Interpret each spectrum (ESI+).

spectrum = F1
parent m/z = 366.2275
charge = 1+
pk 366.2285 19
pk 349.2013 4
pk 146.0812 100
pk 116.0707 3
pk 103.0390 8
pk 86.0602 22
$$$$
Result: Ion formula C20H32NO5+; adduct and structure open. (p = 0.97). Observed at 8.5 min.
Annotated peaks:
366.2285: C20H32NO5+ precursor
349.2013: C20H29O5+ (NH3 lost)
146.0812: C6H12NO3+
103.0390: C4H7O3+
86.0602: C4H8NO+

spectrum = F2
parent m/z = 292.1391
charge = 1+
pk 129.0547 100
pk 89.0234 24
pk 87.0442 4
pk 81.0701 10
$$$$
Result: Ion formula C12H22NO7+; adduct and structure open. Likely class: Carboxylic acids and derivatives. (p = 1.00). Observed at 8.5 min.
Annotated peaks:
129.0547: C6H9O3+
89.0234: C3H5O3+
87.0442: C4H7O2+
81.0701: C6H9+

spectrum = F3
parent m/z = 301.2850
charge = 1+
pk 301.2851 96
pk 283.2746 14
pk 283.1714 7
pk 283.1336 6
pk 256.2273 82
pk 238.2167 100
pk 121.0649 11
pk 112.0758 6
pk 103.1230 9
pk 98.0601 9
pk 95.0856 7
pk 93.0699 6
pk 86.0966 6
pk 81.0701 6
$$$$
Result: Ion C17H37N2O2+, likely [M+H]+ of C17H36N2O2; structure open. (p = 0.85). Observed at 7.0 min.
Annotated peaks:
301.2851: C17H37N2O2+ precursor
283.2746: C17H35N2O+ (H2O lost)
256.2273: C15H30NO2+ (C2H7N lost)
238.2167: C15H28NO+ (C2H9NO lost)
121.0649: C8H9O+
112.0758: C6H10NO+
103.1230: C5H15N2+
98.0601: C5H8NO+
95.0856: C7H11+
93.0699: C7H9+
86.0966: C5H12N+
81.0701: C6H9+

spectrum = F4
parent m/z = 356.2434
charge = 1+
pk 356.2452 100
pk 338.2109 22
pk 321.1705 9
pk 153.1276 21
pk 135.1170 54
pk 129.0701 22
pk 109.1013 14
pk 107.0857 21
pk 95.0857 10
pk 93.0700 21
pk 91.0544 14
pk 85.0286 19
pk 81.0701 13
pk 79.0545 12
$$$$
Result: Ion formula C19H34NO5+; adduct and structure open. (p = 0.99). Observed at 7.5 min.
Annotated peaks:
356.2452: C19H34NO5+ precursor
153.1276: C10H17O+
135.1170: C10H15+
129.0701: C10H9+
109.1013: C8H13+
107.0857: C8H11+
95.0857: C7H11+
93.0700: C7H9+
91.0544: C7H7+
85.0286: C4H5O2+
81.0701: C6H9+
79.0545: C6H7+

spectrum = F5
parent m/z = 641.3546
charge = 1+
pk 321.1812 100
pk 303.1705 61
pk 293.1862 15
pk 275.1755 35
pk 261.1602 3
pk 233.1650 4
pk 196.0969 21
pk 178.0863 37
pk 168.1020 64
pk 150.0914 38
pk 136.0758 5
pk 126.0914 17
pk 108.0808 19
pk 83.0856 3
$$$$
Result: Ion formula C34H49N4O8+; adduct and structure open. This ion alone may not settle the call. (p = 0.93). Observed at 6.1 min.
Annotated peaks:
321.1812: C17H25N2O4+
303.1705: C17H23N2O3+
293.1862: C16H25N2O3+
275.1755: C16H23N2O2+
196.0969: C10H14NO3+
178.0863: C10H12NO2+
168.1020: C9H14NO2+
150.0914: C9H12NO+
136.0758: C8H10NO+
126.0914: C7H12NO+
108.0808: C7H10N+

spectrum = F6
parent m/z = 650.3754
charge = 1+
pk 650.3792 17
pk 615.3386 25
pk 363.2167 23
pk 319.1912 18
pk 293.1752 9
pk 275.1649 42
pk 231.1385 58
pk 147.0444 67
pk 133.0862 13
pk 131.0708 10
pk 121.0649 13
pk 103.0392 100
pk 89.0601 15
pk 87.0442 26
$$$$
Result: Ion C31H56NO13+, likely [M+NH4]+ of C31H52O13; structure open. (p = 0.98). Observed at 8.1 min.
Annotated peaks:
650.3792: C31H56NO13+ precursor
615.3386: C31H51O12+ (H2O + NH3 lost)
319.1912: C19H27O4+
293.1752: C17H25O4+
275.1649: C17H23O3+
231.1385: C15H19O2+
147.0444: C9H7O2+
131.0708: C6H11O3+
121.0649: C8H9O+
103.0392: C4H7O3+
89.0601: C4H9O2+
87.0442: C4H7O2+

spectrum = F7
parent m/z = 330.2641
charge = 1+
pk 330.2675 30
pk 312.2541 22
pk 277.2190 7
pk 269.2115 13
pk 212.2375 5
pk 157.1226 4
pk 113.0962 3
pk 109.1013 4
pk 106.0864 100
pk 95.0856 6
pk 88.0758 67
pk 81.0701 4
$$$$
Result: Level 3: related to the [M+H]+ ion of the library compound, O=C(CCCCCCCCCO)N(CCO)CCO, with +C4H6 (+54.0470 Da). That gives C18H35NO4 ([M+H]+). The formula is firmer than the structure. Observed at 8.4 min.
Annotated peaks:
330.2675: C18H36NO4+ precursor
312.2541: C18H34NO3+ (H2O lost)
269.2115: C16H29O3+ (C2H7NO lost)
109.1013: C8H13+
106.0864: C4H12NO2+
95.0856: C7H11+
88.0758: C4H10NO+
81.0701: C6H9+

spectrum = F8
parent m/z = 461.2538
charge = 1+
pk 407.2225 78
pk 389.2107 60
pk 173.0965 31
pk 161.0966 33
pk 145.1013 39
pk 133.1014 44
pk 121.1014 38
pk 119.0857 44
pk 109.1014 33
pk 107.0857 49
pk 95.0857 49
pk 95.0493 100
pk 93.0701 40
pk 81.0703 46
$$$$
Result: Ion C26H37O7+, likely [M+H]+ of C26H36O7; structure open. (p = 0.90). Observed at 7.7 min.
Annotated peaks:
407.2225: C26H31O4+ (3 H2O lost)
389.2107: C26H29O3+ (H8O4 lost)
173.0965: C12H13O+
161.0966: C11H13O+
145.1013: C11H13+
121.1014: C9H13+
119.0857: C9H11+
109.1014: C8H13+
107.0857: C8H11+
95.0857: C7H11+
95.0493: C6H7O+
93.0701: C7H9+
81.0703: C6H9+

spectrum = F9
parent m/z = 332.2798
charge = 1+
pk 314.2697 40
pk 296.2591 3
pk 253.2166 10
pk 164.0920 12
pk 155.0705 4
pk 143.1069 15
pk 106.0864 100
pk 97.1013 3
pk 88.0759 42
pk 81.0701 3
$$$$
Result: Ion C18H38NO4+, likely [M+H]+ of C18H37NO4; structure open. Likely class: Fatty Acyls. (p = 0.97). Observed at 8.2 min.
Annotated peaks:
314.2697: C18H36NO3+ (H2O lost)
253.2166: C16H29O2+ (C2H9NO2 lost)
164.0920: C6H14NO4+
155.0705: C8H11O3+
143.1069: C8H15O2+
106.0864: C4H12NO2+
88.0759: C4H10NO+
Candidates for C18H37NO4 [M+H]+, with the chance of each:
O=C(CCCCCCCCCCCCCO)N(CCO)CCO (in silico), p=7%
CCCCCCC(O)CCCCCCC(=O)N(CCO)CCO (in silico), p=3%
something else, p=90%

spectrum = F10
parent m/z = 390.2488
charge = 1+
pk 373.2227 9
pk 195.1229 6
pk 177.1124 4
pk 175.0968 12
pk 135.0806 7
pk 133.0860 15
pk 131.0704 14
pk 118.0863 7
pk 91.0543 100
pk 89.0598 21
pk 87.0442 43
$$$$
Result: Ion formula C19H36NO7+; adduct and structure open. Likely class: Benzene and substituted derivatives. (p = 0.99). Observed at 6.5 min.
Annotated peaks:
373.2227: C19H33O7+ (NH3 lost)
195.1229: C8H19O5+
175.0968: C8H15O4+
135.0806: C9H11O+
131.0704: C6H11O3+
91.0543: C7H7+
89.0598: C4H9O2+
87.0442: C4H7O2+

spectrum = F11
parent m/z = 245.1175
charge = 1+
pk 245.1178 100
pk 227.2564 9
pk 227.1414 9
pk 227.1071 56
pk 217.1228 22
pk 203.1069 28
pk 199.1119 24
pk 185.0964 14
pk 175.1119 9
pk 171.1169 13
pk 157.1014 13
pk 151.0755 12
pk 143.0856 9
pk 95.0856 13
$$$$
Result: Ion formula C15H17O3+; adduct and structure open. (p = 1.00). Observed at 8.1 min.
Annotated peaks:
245.1178: C15H17O3+ precursor
227.1071: C15H15O2+ (H2O lost)
217.1228: C14H17O2+ (CO lost)
203.1069: C13H15O2+ (C2H2O lost)
199.1119: C14H15O+ (CH2O2 lost)
185.0964: C13H13O+ (C2H4O2 lost)
175.1119: C12H15O+ (C3H2O2 lost)
171.1169: C13H15+ (C2H2O3 lost)
157.1014: C12H13+ (C3H4O3 lost)
151.0755: C9H11O2+ (C6H6O lost)
143.0856: C11H11+
95.0856: C7H11+

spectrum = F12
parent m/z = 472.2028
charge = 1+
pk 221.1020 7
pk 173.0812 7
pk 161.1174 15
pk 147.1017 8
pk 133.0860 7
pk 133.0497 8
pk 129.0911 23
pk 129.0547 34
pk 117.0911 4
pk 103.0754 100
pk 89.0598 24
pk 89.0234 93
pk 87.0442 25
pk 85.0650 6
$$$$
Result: Ion formula probably C18H34NO13+. (p = 0.53). Observed at 6.9 min.
Annotated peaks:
221.1020: C9H17O6+
173.0812: C8H13O4+
161.1174: C8H17O3+
147.1017: C7H15O3+
133.0497: C5H9O4+
129.0911: C7H13O2+
129.0547: C6H9O3+
103.0754: C5H11O2+
89.0598: C4H9O2+
89.0234: C3H5O3+
87.0442: C4H7O2+
85.0650: C5H9O+

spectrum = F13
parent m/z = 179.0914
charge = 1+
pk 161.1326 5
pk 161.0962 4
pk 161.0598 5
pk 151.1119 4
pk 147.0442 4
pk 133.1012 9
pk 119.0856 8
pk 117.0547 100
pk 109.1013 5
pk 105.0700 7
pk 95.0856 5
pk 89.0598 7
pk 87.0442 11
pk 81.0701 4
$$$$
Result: Ion C7H15O5+, likely [M+H]+ of C7H14O5; structure open. (p = 0.94). Observed at 7.0 min.
Annotated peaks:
117.0547: C5H9O3+ (C2H6O2 lost)
89.0598: C4H9O2+ (C3H6O3 lost)
87.0442: C4H7O2+ (C3H8O3 lost)
81.0701: C6H9+ (CH6O5 lost)

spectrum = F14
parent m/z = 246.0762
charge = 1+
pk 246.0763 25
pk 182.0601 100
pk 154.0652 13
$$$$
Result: Ion C13H12NO4+, likely [M+H]+ of C13H11NO4; structure open. (p = 0.73). Observed at 6.3 min.
Annotated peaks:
246.0763: C13H12NO4+ precursor
182.0601: C12H8NO+ (CH2O2 + H2O lost)
154.0652: C11H8N+ (C2H4O4 lost)

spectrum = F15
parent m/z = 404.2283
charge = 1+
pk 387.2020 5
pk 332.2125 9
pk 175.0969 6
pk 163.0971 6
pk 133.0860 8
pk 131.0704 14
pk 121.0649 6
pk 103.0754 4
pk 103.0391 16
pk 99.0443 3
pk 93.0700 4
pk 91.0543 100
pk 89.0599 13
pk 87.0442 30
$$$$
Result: Ion C19H34NO8+, likely [M+NH4]+ of C19H30O8; structure open. Likely class: Benzene and substituted derivatives. (p = 0.78). Observed at 6.7 min.
Annotated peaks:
387.2020: C19H31O8+ (NH3 lost)
175.0969: C8H15O4+
163.0971: C7H15O4+
131.0704: C6H11O3+
121.0649: C8H9O+
103.0391: C4H7O3+
91.0543: C7H7+
89.0599: C4H9O2+
87.0442: C4H7O2+
Candidates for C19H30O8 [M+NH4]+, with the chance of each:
O=C(COCCOCCOCCOCCOCCO)OCc1ccccc1, p=34%
O=C(O)COCCOCCOCCOCCOCCOCc1ccccc1, p=28%
something else, p=38%

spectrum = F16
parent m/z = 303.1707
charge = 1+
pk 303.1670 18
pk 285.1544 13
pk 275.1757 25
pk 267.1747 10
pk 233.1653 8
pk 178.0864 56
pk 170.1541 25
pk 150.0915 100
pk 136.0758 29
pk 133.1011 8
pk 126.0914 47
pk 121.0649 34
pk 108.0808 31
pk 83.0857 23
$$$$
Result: Ion formula C17H23N2O3+; adduct and structure open. (p = 0.99). Observed at 6.0 min.
Annotated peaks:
303.1670: C17H23N2O3+ precursor
275.1757: C16H23N2O2+ (CO lost)
233.1653: C14H21N2O+ (C3H2O2 lost)
178.0864: C10H12NO2+
150.0915: C9H12NO+
136.0758: C8H10NO+
126.0914: C7H12NO+
121.0649: C8H9O+
108.0808: C7H10N+
83.0857: C6H11+

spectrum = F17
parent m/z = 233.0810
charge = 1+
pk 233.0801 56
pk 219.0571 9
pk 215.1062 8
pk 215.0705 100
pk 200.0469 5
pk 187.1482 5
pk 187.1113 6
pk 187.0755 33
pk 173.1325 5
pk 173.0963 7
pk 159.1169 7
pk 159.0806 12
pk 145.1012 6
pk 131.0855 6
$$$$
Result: Ion formula C13H13O4+; adduct and structure open. (p = 1.00). Observed at 7.2 min.
Annotated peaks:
233.0801: C13H13O4+ precursor
215.0705: C13H11O3+ (H2O lost)
187.0755: C12H11O2+ (CH2O2 lost)
159.0806: C11H11O+ (C2H2O3 lost)
145.1012: C11H13+ (C2O4 lost)
131.0855: C10H11+

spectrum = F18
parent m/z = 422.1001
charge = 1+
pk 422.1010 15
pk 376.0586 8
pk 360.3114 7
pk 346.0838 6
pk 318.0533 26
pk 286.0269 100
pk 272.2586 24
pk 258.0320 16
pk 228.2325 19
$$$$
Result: Best structure, with high confidence: O-Des[2-aminoethyl]-O-carboxymethyl dehydroamlodipine, CCOC(=O)c1c(COCC(=O)O)nc(C)c(C(=O)OC)c1-c1ccccc1Cl (C20H20ClNO7, [M+H]+). Likely class: Benzene and substituted derivatives. (p = 0.90). Observed at 8.5 min.
Annotated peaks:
422.1010: C20H21ClNO7+ precursor
376.0586: C18H15ClNO6+ (C2H6O lost)
346.0838: C18H17ClNO4+ (*Cc1nc(C)c(C(=O)OC)c(-c2ccccc2Cl)c1C(=O)OCC)
318.0533: C16H13ClNO4+
286.0269: C15H9ClNO3+
258.0320: C14H9ClNO2+
Candidates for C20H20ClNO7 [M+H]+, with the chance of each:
O-Des[2-aminoethyl]-O-carboxymethyl dehydroamlodipine, CCOC(=O)c1c(COCC(=O)O)nc(C)c(C(=O)OC)c1-c1ccccc1Cl, p=90%
something else, p=10%

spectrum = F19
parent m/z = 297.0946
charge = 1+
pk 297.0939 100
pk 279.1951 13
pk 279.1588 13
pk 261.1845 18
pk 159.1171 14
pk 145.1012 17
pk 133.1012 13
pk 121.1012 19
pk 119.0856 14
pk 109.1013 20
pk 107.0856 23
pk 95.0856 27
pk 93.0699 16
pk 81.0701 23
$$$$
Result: Ion C12H18NaO7+, likely [M+Na]+ of C12H18O7; structure open. Likely class: Carboxylic acids and derivatives. This ion alone may not settle the call. (p = 0.90). Observed at 8.5 min.
Annotated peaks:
297.0939: C12H18NaO7+ precursor
145.1012: C11H13+
121.1012: C9H13+
119.0856: C9H11+
109.1013: C8H13+
107.0856: C8H11+
95.0856: C7H11+
93.0699: C7H9+
81.0701: C6H9+

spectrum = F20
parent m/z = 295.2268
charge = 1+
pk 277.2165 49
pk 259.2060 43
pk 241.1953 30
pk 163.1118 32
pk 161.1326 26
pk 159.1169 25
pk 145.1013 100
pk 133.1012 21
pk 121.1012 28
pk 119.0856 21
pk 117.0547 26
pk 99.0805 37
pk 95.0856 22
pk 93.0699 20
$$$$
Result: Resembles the [M+H]+ spectrum of FA 18:2;O (m/z 297.2424); the precursor differs by -H2. So [M+H]+ of C18H30O3. The scaffold is a hypothesis. Observed at 8.8 min.
Annotated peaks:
277.2165: C18H29O2+ (H2O lost)
259.2060: C18H27O+ (2 H2O lost)
241.1953: C18H25+ (3 H2O lost)
163.1118: C11H15O+
161.1326: C12H17+
159.1169: C12H15+
145.1013: C11H13+
121.1012: C9H13+
119.0856: C9H11+
99.0805: C6H11O+
95.0856: C7H11+
93.0699: C7H9+

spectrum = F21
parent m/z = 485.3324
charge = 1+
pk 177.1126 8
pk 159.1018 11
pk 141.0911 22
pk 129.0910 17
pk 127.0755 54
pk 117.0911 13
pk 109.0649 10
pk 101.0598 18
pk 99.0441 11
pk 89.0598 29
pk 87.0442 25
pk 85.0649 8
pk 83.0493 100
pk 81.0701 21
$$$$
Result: Ion C23H49O10+, likely [M+H]+ of C23H48O10; structure open. Likely class: Organooxygen compounds. (p = 0.91). Observed at 6.2 min.
Annotated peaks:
177.1126: C8H17O4+
159.1018: C8H15O3+
141.0911: C8H13O2+
129.0910: C7H13O2+
127.0755: C7H11O2+
117.0911: C6H13O2+
109.0649: C7H9O+
101.0598: C5H9O2+
99.0441: C5H7O2+
89.0598: C4H9O2+
87.0442: C4H7O2+
85.0649: C5H9O+
83.0493: C5H7O+
81.0701: C6H9+

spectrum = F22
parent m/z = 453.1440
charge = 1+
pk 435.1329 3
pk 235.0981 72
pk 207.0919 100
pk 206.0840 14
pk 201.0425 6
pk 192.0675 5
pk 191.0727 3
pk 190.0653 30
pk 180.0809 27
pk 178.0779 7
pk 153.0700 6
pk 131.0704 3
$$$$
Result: Ion C22H22ClN6O3+, likely [M+H]+ of C22H21ClN6O3; structure open. (p = 0.92). Observed at 7.4 min.
Annotated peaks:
235.0981: C14H11N4+
207.0919: C14H11N2+
206.0840: C14H10N2+•
201.0425: C8H10ClN2O2+
190.0653: C14H8N+
180.0809: C13H10N+
153.0700: C12H9+
Candidates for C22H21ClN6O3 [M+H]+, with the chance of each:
CC(O)CCc1nc(Cl)c(C(=O)O)n1Cc1ccc(-c2ccccc2-c2nn[nH]n2)cc1 (in silico), p=9%
CCCC(O)c1nc(Cl)c(C(=O)O)n1Cc1ccc(-c2ccccc2-c2nn[nH]n2)cc1 (in silico), p=3%
something else, p=88%

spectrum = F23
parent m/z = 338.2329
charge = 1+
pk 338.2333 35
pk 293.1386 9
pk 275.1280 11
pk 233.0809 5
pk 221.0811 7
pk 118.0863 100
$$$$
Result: Ion C19H32NO4+, likely [M+H]+ of C19H31NO4; structure open. Likely class: Prenol lipids. (p = 0.91). Observed at 6.8 min.
Annotated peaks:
338.2333: C19H32NO4+ precursor
118.0863: C5H12NO2+
Candidates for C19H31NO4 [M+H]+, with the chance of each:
C=C1CCCC2(C)CC3OC(=O)C(CN(CCO)CCO)C3CC12 (in silico), p=8%
C=C1CCCC2(C)CC3OC(=O)C(CNC(C)(CO)CO)C3CC12, p=8%
something else, p=84%

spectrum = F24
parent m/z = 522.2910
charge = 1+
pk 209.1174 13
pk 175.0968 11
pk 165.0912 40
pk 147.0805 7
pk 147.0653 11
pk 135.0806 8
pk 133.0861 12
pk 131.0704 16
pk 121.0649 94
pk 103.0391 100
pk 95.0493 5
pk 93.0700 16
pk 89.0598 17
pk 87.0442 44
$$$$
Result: Ion C24H44NO11+, likely [M+NH4]+ of C24H40O11; structure open. Likely class: Phenol ethers. (p = 0.99). Observed at 7.1 min.
Annotated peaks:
209.1174: C12H17O3+
175.0968: C8H15O4+
165.0912: C10H13O2+
147.0805: C10H11O+
147.0653: C6H11O4+
135.0806: C9H11O+
131.0704: C6H11O3+
121.0649: C8H9O+
103.0391: C4H7O3+
95.0493: C6H7O+
93.0700: C7H9+
89.0598: C4H9O2+
87.0442: C4H7O2+
Candidates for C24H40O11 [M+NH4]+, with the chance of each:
O=C(O)COCCOCCOCCOCCOCCOCCOCCOCCOc1ccccc1, p=27%
something else, p=73%

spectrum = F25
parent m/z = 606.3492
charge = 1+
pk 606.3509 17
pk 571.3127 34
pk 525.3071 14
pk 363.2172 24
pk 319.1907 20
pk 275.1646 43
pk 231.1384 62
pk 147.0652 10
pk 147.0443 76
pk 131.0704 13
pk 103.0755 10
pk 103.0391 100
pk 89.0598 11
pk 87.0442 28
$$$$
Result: Ion C29H52NO12+, likely [M+NH4]+ of C29H48O12; structure open. (p = 0.95). Observed at 8.0 min.
Annotated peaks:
606.3509: C29H52NO12+ precursor
571.3127: C29H47O11+ (H2O + NH3 lost)
525.3071: C28H45O9+ (CH7NO3 lost)
319.1907: C19H27O4+
275.1646: C17H23O3+
231.1384: C15H19O2+
147.0652: C6H11O4+
147.0443: C9H7O2+
131.0704: C6H11O3+
103.0755: C5H11O2+
103.0391: C4H7O3+
89.0598: C4H9O2+
87.0442: C4H7O2+

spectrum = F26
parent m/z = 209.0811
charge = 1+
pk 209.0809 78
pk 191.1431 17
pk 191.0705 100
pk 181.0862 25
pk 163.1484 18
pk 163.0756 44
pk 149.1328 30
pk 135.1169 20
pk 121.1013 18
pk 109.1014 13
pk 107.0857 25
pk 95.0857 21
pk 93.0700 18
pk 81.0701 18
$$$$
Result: Ion formula C11H13O4+; adduct and structure open. May be an in-source fragment. (p = 1.00). Observed at 8.2 min.
Annotated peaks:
209.0809: C11H13O4+ precursor
191.0705: C11H11O3+ (H2O lost)
181.0862: C10H13O3+ (CO lost)
163.0756: C10H11O2+ (CH2O2 lost)
121.1013: C9H13+ (C2O4 lost)
109.1014: C8H13+ (C3O4 lost)
107.0857: C8H11+
95.0857: C7H11+
93.0700: C7H9+
81.0701: C6H9+

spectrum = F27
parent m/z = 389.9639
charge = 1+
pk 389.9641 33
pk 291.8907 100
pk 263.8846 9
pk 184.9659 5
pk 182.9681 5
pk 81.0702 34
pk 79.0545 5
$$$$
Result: Formula C16H9BrClN3O2 ([M+H]+), rings plus double bonds: 13. No structure assigned. Observed at 8.2 min.
Annotated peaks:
389.9641: C16H10BrClN3O2+ precursor
79.0545: C6H7+

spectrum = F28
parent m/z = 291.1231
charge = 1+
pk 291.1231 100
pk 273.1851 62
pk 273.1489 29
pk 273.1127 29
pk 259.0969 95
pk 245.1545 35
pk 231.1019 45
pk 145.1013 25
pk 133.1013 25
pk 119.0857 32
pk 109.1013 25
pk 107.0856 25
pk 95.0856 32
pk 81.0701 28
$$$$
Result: Ion formula C16H19O5+; adduct and structure open. (p = 0.99). Observed at 7.9 min.
Annotated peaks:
291.1231: C16H19O5+ precursor
273.1127: C16H17O4+ (H2O lost)
259.0969: C15H15O4+ (CH4O lost)
231.1019: C14H15O3+ (C2H4O2 lost)
145.1013: C11H13+
119.0857: C9H11+
109.1013: C8H13+
107.0856: C8H11+
95.0856: C7H11+
81.0701: C6H9+

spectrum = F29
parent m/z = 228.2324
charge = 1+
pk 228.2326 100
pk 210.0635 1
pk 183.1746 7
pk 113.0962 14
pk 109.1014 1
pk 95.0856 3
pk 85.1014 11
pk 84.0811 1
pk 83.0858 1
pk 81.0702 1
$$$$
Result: Ion formula C14H30NO+; adduct and structure open. (p = 1.00). Observed at 7.4 min.
Annotated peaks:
228.2326: C14H30NO+ precursor
183.1746: C12H23O+ (C2H7N lost)
113.0962: C7H13O+
109.1014: C8H13+
95.0856: C7H11+
85.1014: C6H13+
81.0702: C6H9+

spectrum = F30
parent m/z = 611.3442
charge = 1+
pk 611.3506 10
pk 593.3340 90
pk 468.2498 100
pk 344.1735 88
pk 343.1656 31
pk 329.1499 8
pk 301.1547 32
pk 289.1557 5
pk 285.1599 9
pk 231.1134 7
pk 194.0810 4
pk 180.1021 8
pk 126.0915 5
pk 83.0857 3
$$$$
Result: Ion C33H47N4O7+, likely [M+H]+ of C33H46N4O7; structure open. Likely class: Tetrapyrroles and derivatives. (p = 0.96). Observed at 6.4 min.
Annotated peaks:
611.3506: C33H47N4O7+ precursor
593.3340: C33H45N4O6+ (H2O lost)
468.2498: C26H34N3O5+
344.1735: C19H24N2O4+•
343.1656: C19H23N2O4+
329.1499: C18H21N2O4+
301.1547: C17H21N2O3+
289.1557: C16H21N2O3+
285.1599: C17H21N2O2+
231.1134: C13H15N2O2+
194.0810: C10H12NO3+
180.1021: C10H14NO2+
126.0915: C7H12NO+

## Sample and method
Source given for the study: environmental samples
Mass spectrometer: Q Exactive
Sample: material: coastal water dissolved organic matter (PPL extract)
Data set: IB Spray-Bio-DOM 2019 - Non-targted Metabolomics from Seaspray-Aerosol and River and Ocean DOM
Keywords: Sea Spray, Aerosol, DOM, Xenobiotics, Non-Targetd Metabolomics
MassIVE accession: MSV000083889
